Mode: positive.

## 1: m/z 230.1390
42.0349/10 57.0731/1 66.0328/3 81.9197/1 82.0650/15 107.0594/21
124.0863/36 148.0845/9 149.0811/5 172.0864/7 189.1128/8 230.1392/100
Ion formula C12H16N5+; adduct and structure open. Likely class: Diazines. It comes off at 143.0 min.
Annotated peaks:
  230.1392 precursor
  189.1128 C10H13N4+ (C2H3N lost)
  172.0864 C10H10N3+ (C2H6N2 lost)
  149.0811 C7H9N4+ (C5H7N lost)
  124.0863 C6H10N3+
  107.0594 C6H7N2+
  82.0650 C5H8N+
  66.0328 C4H4N+

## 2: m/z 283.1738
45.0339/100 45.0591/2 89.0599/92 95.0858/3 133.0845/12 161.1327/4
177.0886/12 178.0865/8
[M+H]+ of C12H26O7: Hexaethylene glycol, OCCOCCOCCOCCOCCOCCO. It comes off at 143.1 min.
Annotated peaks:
  89.0599 C4H9O2+
  45.0339 C2H5O+
Structure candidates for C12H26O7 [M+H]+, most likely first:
  Hexaethylene glycol, OCCOCCOCCOCCOCCOCCO 0.96
  other 0.04

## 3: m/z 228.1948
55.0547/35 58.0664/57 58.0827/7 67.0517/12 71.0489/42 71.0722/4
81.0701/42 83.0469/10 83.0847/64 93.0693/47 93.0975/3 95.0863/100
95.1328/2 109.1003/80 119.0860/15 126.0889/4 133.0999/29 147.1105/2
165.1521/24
Ion formula C13H26NO2+; adduct and structure open. It comes off at 143.1 min.
Annotated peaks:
  119.0860 C9H11+
  109.1003 C8H13+
  95.0863 C7H11+
  93.0693 C7H9+
  83.0847 C6H11+
  81.0701 C6H9+
  71.0489 C4H7O+
  55.0547 C4H7+

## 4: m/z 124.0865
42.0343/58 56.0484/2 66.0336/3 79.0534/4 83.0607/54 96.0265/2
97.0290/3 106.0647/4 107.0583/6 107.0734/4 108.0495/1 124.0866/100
Ion formula C6H10N3+; adduct and structure open. It comes off at 143.2 min.
Annotated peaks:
  124.0866 precursor
  83.0607 C4H7N2+ (C2H3N lost)
  66.0336 C4H4N+ (C2H6N2 lost)
  42.0343 C2H4N+ (C4H6N2 lost)

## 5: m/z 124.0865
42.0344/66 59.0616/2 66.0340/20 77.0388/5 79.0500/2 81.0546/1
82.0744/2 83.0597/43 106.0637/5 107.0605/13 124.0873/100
Ion formula C6H10N3+; adduct and structure open. It comes off at 143.2 min.
Annotated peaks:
  124.0873 precursor
  107.0605 C6H7N2+ (NH3 lost)
  83.0597 C4H7N2+ (C2H3N lost)
  66.0340 C4H4N+ (C2H6N2 lost)
  42.0344 C2H4N+ (C4H6N2 lost)

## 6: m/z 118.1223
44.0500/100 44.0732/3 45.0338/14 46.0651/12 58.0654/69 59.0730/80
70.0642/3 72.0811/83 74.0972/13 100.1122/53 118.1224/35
Putatively N,N-Diethylethanolamine (C6H15NO, [M+H]+): CCN(CC)CCO. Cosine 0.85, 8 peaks. It comes off at 143.2 min.
Annotated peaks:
  118.1224 precursor
  100.1122 C6H14N+ (H2O lost)
  74.0972 C4H12N+ (C2H4O lost)
  72.0811 C4H10N+ (C2H6O lost)
  70.0642 C4H8N+ (C2H8O lost)
  58.0654 C3H8N+ (C3H8O lost)
  46.0651 C2H8N+ (C4H8O lost)
  45.0338 C2H5O+ (C4H11N lost)
  44.0500 C2H6N+ (C4H10O lost)

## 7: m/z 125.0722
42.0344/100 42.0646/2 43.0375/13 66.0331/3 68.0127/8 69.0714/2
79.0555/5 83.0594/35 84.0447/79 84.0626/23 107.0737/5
Ion formula C6H9N2O+; adduct and structure open. It comes off at 143.3 min.
Annotated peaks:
  84.0447 C4H6NO+ (C2H3N lost)
  83.0594 C4H7N2+ (C2H2O lost)
  68.0127 C3H2NO+ (C3H7N lost)
  42.0344 C2H4N+ (C4H5NO lost)

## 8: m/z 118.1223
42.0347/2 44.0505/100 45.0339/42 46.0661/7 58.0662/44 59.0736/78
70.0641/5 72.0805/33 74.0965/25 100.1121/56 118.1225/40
Level 2: N,N-Diethylethanolamine | C6H15NO | [M+H]+ | CCN(CC)CCO. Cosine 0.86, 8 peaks. It comes off at 143.3 min.
Annotated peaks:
  118.1225 precursor
  100.1121 C6H14N+ (H2O lost)
  74.0965 C4H12N+ (C2H4O lost)
  72.0805 C4H10N+ (C2H6O lost)
  70.0641 C4H8N+ (C2H8O lost)
  45.0339 C2H5O+ (C4H11N lost)

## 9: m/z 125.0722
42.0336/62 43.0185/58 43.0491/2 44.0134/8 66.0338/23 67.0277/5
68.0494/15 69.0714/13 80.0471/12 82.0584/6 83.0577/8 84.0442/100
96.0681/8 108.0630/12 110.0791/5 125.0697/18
Ion formula C6H9N2O+; adduct and structure open. It comes off at 143.3 min.
Annotated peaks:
  125.0697 precursor
  84.0442 C4H6NO+ (C2H3N lost)
  68.0494 C4H6N+ (C2H3NO lost)
  66.0338 C4H4N+ (C2H5NO lost)
  44.0134 CH2NO+ (C5H7N lost)
  43.0185 C2H3O+ (C4H6N2 lost)
  42.0336 C2H4N+ (C4H5NO lost)

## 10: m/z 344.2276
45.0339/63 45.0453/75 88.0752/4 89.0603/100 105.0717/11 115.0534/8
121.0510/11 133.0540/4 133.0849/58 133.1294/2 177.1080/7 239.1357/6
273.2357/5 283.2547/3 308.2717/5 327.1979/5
[M+NH4]+ of C14H30O8: heptaethylene glycol, OCCOCCOCCOCCOCCOCCOCCO. It comes off at 143.3 min.
Annotated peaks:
  133.0849 C6H13O3+
  115.0534 C9H7+
  89.0603 C4H9O2+
  45.0339 C2H5O+
Structure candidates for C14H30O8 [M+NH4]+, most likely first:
  heptaethylene glycol, OCCOCCOCCOCCOCCOCCOCCO 0.96
  other 0.04

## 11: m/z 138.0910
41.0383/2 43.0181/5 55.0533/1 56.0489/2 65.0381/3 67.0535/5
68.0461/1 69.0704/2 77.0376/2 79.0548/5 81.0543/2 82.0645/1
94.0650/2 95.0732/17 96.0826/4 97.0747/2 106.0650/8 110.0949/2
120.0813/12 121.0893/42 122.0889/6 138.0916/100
C8H12NO+; most likely C8H11NO as [M+H]+. No structure assigned. It comes off at 143.4 min.
Annotated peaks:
  138.0916 precursor
  121.0893 C8H11N+•
  120.0813 C8H10N+ (H2O lost)
  106.0650 C7H8N+ (CH4O lost)
  94.0650 C6H8N+ (C2H4O lost)
  79.0548 C6H7+ (C2H5NO lost)
  77.0376 C6H5+ (C2H7NO lost)
  69.0704 C5H9+ (C3H3NO lost)
  67.0535 C5H7+ (C3H5NO lost)
  65.0381 C5H5+ (C3H7NO lost)
  56.0489 C3H6N+ (C5H6O lost)
  43.0181 C2H3O+ (C6H9N lost)
  41.0383 C3H5+ (C5H7NO lost)
Structure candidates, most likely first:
  2,4,6-Trimethylpyridine 1-oxide, Cc1cc(C)[n+]([O-])c(C)c1 as [M+H]+ 0.25
  1-hydroxy-2,4,5-trimethylpyridin-1-ium, Cc1cc(C)[n+](O)cc1C as [M]+ 0.13
  1-hydroxy-2,3,6-trimethylpyridin-1-ium, Cc1ccc(C)[n+](O)c1C as [M]+ 0.09
  1-hydroxy-2,3,4-trimethylpyridin-1-ium, Cc1cc[n+](O)c(C)c1C as [M]+ 0.07
  2,3,5-trimethyl-1-oxidopyridin-1-ium, Cc1cc(C)c(C)[n+]([O-])c1 as [M+H]+ 0.04
  other 0.42

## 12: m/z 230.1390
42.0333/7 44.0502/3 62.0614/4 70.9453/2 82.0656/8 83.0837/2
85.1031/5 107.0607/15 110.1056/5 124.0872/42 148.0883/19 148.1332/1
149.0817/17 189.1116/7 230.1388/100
Ion formula C12H16N5+; adduct and structure open. Likely class: Diazines. It comes off at 143.6 min.
Annotated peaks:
  230.1388 precursor
  149.0817 C7H9N4+ (C5H7N lost)
  124.0872 C6H10N3+
  107.0607 C6H7N2+
  82.0656 C5H8N+
  44.0502 C2H6N+
  42.0333 C2H4N+

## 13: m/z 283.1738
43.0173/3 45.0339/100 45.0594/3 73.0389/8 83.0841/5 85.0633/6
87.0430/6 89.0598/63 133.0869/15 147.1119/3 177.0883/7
[M+H]+ of C12H26O7: Hexaethylene glycol, OCCOCCOCCOCCOCCOCCO. It comes off at 143.6 min.
Annotated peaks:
  89.0598 C4H9O2+
  87.0430 C4H7O2+
  45.0339 C2H5O+
Structure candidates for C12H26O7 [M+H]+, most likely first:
  Hexaethylene glycol, OCCOCCOCCOCCOCCOCCO 0.95
  other 0.05

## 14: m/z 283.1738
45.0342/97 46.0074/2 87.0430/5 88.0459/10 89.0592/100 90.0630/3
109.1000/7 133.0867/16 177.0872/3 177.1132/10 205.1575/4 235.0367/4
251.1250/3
[M+H]+ of C12H26O7: Hexaethylene glycol, OCCOCCOCCOCCOCCOCCO. It comes off at 143.6 min.
Annotated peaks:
  133.0867 C6H13O3+
  89.0592 C4H9O2+
  87.0430 C4H7O2+
  45.0342 C2H5O+
Structure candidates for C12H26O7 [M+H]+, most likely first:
  Hexaethylene glycol, OCCOCCOCCOCCOCCOCCO 0.94
  other 0.06

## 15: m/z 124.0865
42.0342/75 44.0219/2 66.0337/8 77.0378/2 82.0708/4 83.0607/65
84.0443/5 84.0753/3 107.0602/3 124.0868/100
Ion formula C6H10N3+; adduct and structure open. It comes off at 143.7 min.
Annotated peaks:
  124.0868 precursor
  107.0602 C6H7N2+ (NH3 lost)
  83.0607 C4H7N2+ (C2H3N lost)
  66.0337 C4H4N+ (C2H6N2 lost)
  42.0342 C2H4N+ (C4H6N2 lost)

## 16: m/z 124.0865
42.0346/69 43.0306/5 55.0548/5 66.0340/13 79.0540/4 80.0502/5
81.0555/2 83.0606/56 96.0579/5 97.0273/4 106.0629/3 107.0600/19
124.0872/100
Ion formula C6H10N3+; adduct and structure open. It comes off at 143.8 min.
Annotated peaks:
  124.0872 precursor
  107.0600 C6H7N2+ (NH3 lost)
  83.0606 C4H7N2+ (C2H3N lost)
  80.0502 C5H6N+ (CH4N2 lost)
  66.0340 C4H4N+ (C2H6N2 lost)
  55.0548 C4H7+ (C2H3N3 lost)
  42.0346 C2H4N+ (C4H6N2 lost)

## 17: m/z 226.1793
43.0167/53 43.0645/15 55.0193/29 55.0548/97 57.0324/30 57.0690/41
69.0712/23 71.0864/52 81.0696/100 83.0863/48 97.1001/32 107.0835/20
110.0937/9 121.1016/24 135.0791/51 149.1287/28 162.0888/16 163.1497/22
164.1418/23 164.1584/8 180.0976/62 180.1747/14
Ion formula C13H24NO2+; adduct and structure open. It comes off at 143.8 min.
Annotated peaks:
  180.1747 C12H22N+ (CH2O2 lost)
  121.1016 C9H13+
  97.1001 C7H13+
  83.0863 C6H11+
  81.0696 C6H9+
  71.0864 C5H11+
  57.0690 C4H9+
  55.0548 C4H7+

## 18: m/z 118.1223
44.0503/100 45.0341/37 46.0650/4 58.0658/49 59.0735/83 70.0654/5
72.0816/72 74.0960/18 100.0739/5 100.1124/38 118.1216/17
[M+H]+, C6H15NO, C(C)N(CC)CCO, N,N-Diethylethanolamine [level 2]. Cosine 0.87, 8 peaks. It comes off at 143.8 min.
Annotated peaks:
  118.1216 precursor
  100.1124 C6H14N+ (H2O lost)
  74.0960 C4H12N+ (C2H4O lost)
  72.0816 C4H10N+ (C2H6O lost)
  70.0654 C4H8N+ (C2H8O lost)
  58.0658 C3H8N+ (C3H8O lost)
  46.0650 C2H8N+ (C4H8O lost)
  45.0341 C2H5O+ (C4H11N lost)
  44.0503 C2H6N+ (C4H10O lost)

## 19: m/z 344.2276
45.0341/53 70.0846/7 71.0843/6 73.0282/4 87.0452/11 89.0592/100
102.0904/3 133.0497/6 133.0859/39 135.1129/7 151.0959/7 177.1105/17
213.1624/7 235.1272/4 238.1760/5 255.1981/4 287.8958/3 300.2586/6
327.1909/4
[M+NH4]+ of C14H30O8: heptaethylene glycol, OCCOCCOCCOCCOCCOCCOCCO. It comes off at 143.8 min.
Annotated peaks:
  151.0959 C6H15O4+
  133.0859 C6H13O3+
  133.0497 C5H9O4+
  89.0592 C4H9O2+
  45.0341 C2H5O+
Structure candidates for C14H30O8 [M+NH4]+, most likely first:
  heptaethylene glycol, OCCOCCOCCOCCOCCOCCOCCO 0.92
  other 0.08

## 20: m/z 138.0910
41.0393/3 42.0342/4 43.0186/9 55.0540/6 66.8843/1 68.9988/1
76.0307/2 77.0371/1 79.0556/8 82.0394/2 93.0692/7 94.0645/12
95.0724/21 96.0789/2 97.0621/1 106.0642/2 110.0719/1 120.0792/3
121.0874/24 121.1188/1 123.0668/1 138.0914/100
C8H12NO+; most likely C8H11NO as [M+H]+. No structure assigned. It comes off at 143.9 min.
Annotated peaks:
  138.0914 precursor
  121.0874 C8H11N+•
  106.0642 C7H8N+ (CH4O lost)
  94.0645 C6H8N+ (C2H4O lost)
  93.0692 C7H9+ (CH3NO lost)
  55.0540 C4H7+ (C4H5NO lost)
  43.0186 C2H3O+ (C6H9N lost)
  42.0342 C2H4N+ (C6H8O lost)
  41.0393 C3H5+ (C5H7NO lost)
Structure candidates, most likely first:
  2,4,6-Trimethylpyridine 1-oxide, Cc1cc(C)[n+]([O-])c(C)c1 as [M+H]+ 0.25
  1-hydroxy-2,4,5-trimethylpyridin-1-ium, Cc1cc(C)[n+](O)cc1C as [M]+ 0.13
  1-hydroxy-2,3,6-trimethylpyridin-1-ium, Cc1ccc(C)[n+](O)c1C as [M]+ 0.09
  1-hydroxy-2,3,4-trimethylpyridin-1-ium, Cc1cc[n+](O)c(C)c1C as [M]+ 0.07
  2,3,5-trimethyl-1-oxidopyridin-1-ium, Cc1cc(C)c(C)[n+]([O-])c1 as [M+H]+ 0.04
  other 0.42

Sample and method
Organism: Homo sapiens
Acquired on: 6545 Q-TOF LC/MS
Study: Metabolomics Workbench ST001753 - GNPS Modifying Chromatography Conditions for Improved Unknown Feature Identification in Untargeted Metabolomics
